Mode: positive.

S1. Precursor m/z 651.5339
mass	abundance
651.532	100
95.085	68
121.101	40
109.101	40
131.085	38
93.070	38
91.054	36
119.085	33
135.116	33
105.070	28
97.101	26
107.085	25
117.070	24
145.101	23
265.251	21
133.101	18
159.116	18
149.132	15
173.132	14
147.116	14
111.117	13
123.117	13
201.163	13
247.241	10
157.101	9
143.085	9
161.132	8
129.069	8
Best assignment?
C43H71O4+; most likely C43H72O5 as [M+H-H2O]+. No structure assigned. Class: Glycerolipids. (p = 0.90). tR 2792 s.
Fragment ions: m/z 91.054 C7H7+ | m/z 93.070 C7H9+ | m/z 95.085 C7H11+ | m/z 97.101 C7H13+ | m/z 105.070 C8H9+ | m/z 107.085 C8H11+ | m/z 109.101 C8H13+ | m/z 111.117 C8H15+ | m/z 117.070 C9H9+ | m/z 119.085 C9H11+ | m/z 121.101 C9H13+ | m/z 123.117 C9H15+ | m/z 129.069 C10H9+ | m/z 131.085 C10H11+ | m/z 133.101 C10H13+ | m/z 135.116 C10H15+ | m/z 143.085 C11H11+ | m/z 145.101 C11H13+ | m/z 147.116 C11H15+ | m/z 149.132 C11H17+ | m/z 157.101 C12H13+ | m/z 159.116 C12H15+ | m/z 161.132 C12H17+ | m/z 173.132 C13H17+ | m/z 201.163 C15H21+ | m/z 247.241 C18H31+ | m/z 265.251 C18H33O+ | m/z 651.532 precursor

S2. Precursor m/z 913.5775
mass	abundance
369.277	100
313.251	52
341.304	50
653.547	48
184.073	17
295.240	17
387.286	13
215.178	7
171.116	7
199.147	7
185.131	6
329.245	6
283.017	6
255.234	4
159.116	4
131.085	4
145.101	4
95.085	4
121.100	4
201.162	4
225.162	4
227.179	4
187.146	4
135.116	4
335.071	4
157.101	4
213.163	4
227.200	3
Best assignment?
C49H86O13P+; most likely C49H85O13P as [M+H]+. No structure assigned. Class: Glycerophospholipids. (p = 0.97). tR 3046 s.
Fragment ions: m/z 95.085 C7H11+ | m/z 121.100 C9H13+ | m/z 131.085 C10H11+ | m/z 145.101 C11H13+ | m/z 159.116 C12H15+ | m/z 171.116 C13H15+ | m/z 184.073 C9H12O4+• | m/z 185.131 C14H17+ | m/z 199.147 C15H19+ | m/z 215.178 C16H23+ | m/z 313.251 C22H33O+ | m/z 329.245 C22H33O2+ | m/z 341.304 C21H41O3+ | m/z 387.286 C25H39O3+

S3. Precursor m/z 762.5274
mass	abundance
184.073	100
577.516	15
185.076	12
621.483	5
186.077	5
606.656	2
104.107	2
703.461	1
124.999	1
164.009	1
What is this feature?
C40H77NO10P+; most likely C40H76NO10P as [M+H]+. No structure assigned. Class: Glycerophospholipids. (p = 0.99). tR 3104 s.
Fragment ions: m/z 184.073 C5H15NO4P+ | m/z 577.516 C37H69O4+ | m/z 621.483 C34H70O7P+

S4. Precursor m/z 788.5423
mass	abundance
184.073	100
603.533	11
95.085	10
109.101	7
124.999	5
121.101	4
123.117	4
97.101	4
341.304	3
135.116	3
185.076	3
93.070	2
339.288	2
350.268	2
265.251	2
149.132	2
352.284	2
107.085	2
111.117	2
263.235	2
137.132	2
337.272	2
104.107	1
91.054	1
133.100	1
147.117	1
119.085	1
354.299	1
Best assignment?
C42H79NO10P+; most likely C42H78NO10P as [M+H]+. No structure assigned. Class: Glycerophospholipids. (p = 0.94). tR 3120 s.
Fragment ions: m/z 95.085 C7H11+ | m/z 109.101 C8H13+ | m/z 121.101 C9H13+ | m/z 124.999 C2H6O4P+ | m/z 184.073 C5H15NO4P+ | m/z 603.533 C39H71O4+

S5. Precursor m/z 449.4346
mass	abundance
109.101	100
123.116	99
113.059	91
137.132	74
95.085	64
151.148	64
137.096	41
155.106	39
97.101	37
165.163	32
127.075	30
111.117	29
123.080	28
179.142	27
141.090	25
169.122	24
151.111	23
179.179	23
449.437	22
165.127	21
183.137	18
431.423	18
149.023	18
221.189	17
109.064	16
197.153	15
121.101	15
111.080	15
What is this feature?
Level 4: C30H57O2+. tR 3219 s.
Fragment ions: m/z 95.085 C7H11+ | m/z 97.101 C7H13+ | m/z 109.064 C7H9O+ | m/z 109.101 C8H13+ | m/z 111.080 C7H11O+ | m/z 111.117 C8H15+ | m/z 113.059 C6H9O2+ | m/z 121.101 C9H13+ | m/z 123.080 C8H11O+ | m/z 123.116 C9H15+ | m/z 127.075 C7H11O2+ | m/z 137.096 C9H13O+ | m/z 137.132 C10H17+ | m/z 141.090 C8H13O2+ | m/z 151.111 C10H15O+ | m/z 151.148 C11H19+ | m/z 155.106 C9H15O2+ | m/z 165.127 C11H17O+ | m/z 165.163 C12H21+ | m/z 169.122 C10H17O2+ | m/z 179.142 C12H19O+ | m/z 179.179 C13H23+ | m/z 183.137 C11H19O2+ | m/z 197.153 C12H21O2+ | m/z 221.189 C15H25O+ | m/z 431.423 C30H55O+ loss of H2O | m/z 449.437 precursor

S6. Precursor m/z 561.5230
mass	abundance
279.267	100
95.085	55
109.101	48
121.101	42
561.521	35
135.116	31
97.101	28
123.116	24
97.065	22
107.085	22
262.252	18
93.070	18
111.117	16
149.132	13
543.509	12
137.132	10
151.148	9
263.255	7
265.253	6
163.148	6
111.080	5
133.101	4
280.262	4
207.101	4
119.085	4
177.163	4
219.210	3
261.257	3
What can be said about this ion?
Best ion formula, uncertain: C37H69O3+. (p = 0.87). tR 3479 s.
Fragment ions: m/z 93.070 C7H9+ | m/z 95.085 C7H11+ | m/z 97.065 C6H9O+ | m/z 97.101 C7H13+ | m/z 107.085 C8H11+ | m/z 109.101 C8H13+ | m/z 111.080 C7H11O+ | m/z 111.117 C8H15+ | m/z 121.101 C9H13+ | m/z 123.116 C9H15+ | m/z 133.101 C10H13+ | m/z 135.116 C10H15+ | m/z 137.132 C10H17+ | m/z 149.132 C11H17+ | m/z 151.148 C11H19+ | m/z 163.148 C12H19+ | m/z 265.253 C18H33O+ | m/z 279.267 C19H35O+ | m/z 543.509 C37H67O2+ loss of H2O | m/z 561.521 precursor

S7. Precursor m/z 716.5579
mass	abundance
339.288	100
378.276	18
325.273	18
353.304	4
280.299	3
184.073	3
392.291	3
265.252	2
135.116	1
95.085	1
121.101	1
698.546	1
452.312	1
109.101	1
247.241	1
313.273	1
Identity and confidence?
Composition C40H79NO7P+; not identified further. Class: Glycerophospholipids. (p = 1.00). tR 3561 s.
Fragment ions: m/z 325.273 C20H37O3+ | m/z 339.288 C21H39O3+

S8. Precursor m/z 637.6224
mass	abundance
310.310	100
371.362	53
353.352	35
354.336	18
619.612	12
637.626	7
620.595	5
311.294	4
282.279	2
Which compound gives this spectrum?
C40H81N2O3+; most likely C40H80N2O3 as [M+H]+. No structure assigned. Class: Fatty Acyls. (p = 0.95). tR 3676 s.
Ranked candidates for C40H80N2O3 [M+H]+: 0.38 CCCCCCCCCCCCCCCCCC(=O)NCCN(CCO)C(=O)CCCCCCCCCCCCCCCCC | 0.07 CCCCCCCCCCCCCCCCCC(=O)OCCN(CCN)C(=O)CCCCCCCCCCCCCCCCC (in silico) | 0.55 other
Fragment ions: m/z 310.310 C20H40NO+ | m/z 353.352 C22H45N2O+ | m/z 354.336 C22H44NO2+ | m/z 371.362 C22H47N2O2+ | m/z 619.612 C40H79N2O2+ loss of H2O | m/z 620.595 C40H78NO3+ loss of NH3 | m/z 637.626 precursor

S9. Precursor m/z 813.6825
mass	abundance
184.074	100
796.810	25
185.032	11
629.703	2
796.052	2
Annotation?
[M+H]+ of SM 42:2;O2, C47H93N2O6P (rule-based lipid annotation). Only the total of carbons and double bonds is known. tR 3703 s.
Fragment ions: m/z 184.074 C12H10NO+ | m/z 185.032 C3H10N2O5P+

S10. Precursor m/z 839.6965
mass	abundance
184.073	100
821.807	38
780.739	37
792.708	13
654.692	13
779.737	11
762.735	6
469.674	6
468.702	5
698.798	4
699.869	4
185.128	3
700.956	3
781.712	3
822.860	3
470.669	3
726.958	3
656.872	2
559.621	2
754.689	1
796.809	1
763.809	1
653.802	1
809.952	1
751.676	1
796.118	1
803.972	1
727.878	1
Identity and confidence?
Lipid: SM 44:3;O2 (C49H95N2O6P, [M+H]+). Only the total of carbons and double bonds is known. tR 3709 s.
Fragment ions: m/z 184.073 C5H15NO4P+ | m/z 654.692 C46H88N+

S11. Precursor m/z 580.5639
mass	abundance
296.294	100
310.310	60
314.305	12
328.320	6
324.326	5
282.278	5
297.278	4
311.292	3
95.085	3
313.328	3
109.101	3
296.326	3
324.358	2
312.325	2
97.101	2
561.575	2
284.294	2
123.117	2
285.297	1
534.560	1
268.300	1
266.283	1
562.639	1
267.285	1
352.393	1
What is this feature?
C37H74NO3+; most likely C37H73NO3 as [M+H]+. No structure assigned. (p = 0.98). tR 3736 s.
Ranked candidates for C37H73NO3 [M+H]+: 0.21 N-heptadecanoyl-N-(2-hydroxyethyl)octadecanamide, CCCCCCCCCCCCCCCCCC(=O)N(CCO)C(=O)CCCCCCCCCCCCCCCC | 0.04 CCCCCCCCCCCCCCCCCC(=O)OCCNC(=O)CCCCCCCCCCCCCCCC (in silico) | 0.75 other
Fragment ions: m/z 282.278 C18H36NO+ | m/z 296.294 C19H38NO+ | m/z 297.278 C19H37O2+ | m/z 310.310 C20H40NO+ | m/z 314.305 C19H40NO2+ | m/z 324.326 C21H42NO+ | m/z 328.320 C20H42NO2+

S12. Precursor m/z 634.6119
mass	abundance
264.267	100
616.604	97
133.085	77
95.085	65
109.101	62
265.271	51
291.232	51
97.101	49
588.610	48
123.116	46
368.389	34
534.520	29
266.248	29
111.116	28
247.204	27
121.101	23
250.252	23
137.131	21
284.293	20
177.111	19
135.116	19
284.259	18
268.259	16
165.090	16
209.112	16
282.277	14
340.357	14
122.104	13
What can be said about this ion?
ceramide; Cer 18:1;O2/23:1; C41H79NO3; [M+H]+. tR 3756 s.
Fragment ions: m/z 95.085 C7H11+ | m/z 97.101 C7H13+ | m/z 109.101 C8H13+ | m/z 111.116 C8H15+ | m/z 121.101 C9H13+ | m/z 123.116 C9H15+ | m/z 135.116 C10H15+ | m/z 137.131 C10H17+ | m/z 165.090 C10H13O2+ | m/z 247.204 C17H27O+ | m/z 250.252 C17H32N+ | m/z 264.267 C18H34N+ | m/z 266.248 C17H32NO+ | m/z 282.277 C18H36NO+ | m/z 284.259 C17H34NO2+ | m/z 284.293 C18H38NO+ | m/z 291.232 C19H31O2+ | m/z 340.357 C22H46NO+ | m/z 368.389 C24H50NO+ | m/z 534.520 C35H68NO2+ | m/z 588.610 C40H78NO+ loss of CH2O2 | m/z 616.604 C41H78NO2+ loss of H2O

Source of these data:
Organism or sample type: Homo sapiens
Instrument: LTQ Orbitrap Velos
Treatment: icMERS-CoV infection
Time: 48 h
Material: primary lung fibroblasts
Method: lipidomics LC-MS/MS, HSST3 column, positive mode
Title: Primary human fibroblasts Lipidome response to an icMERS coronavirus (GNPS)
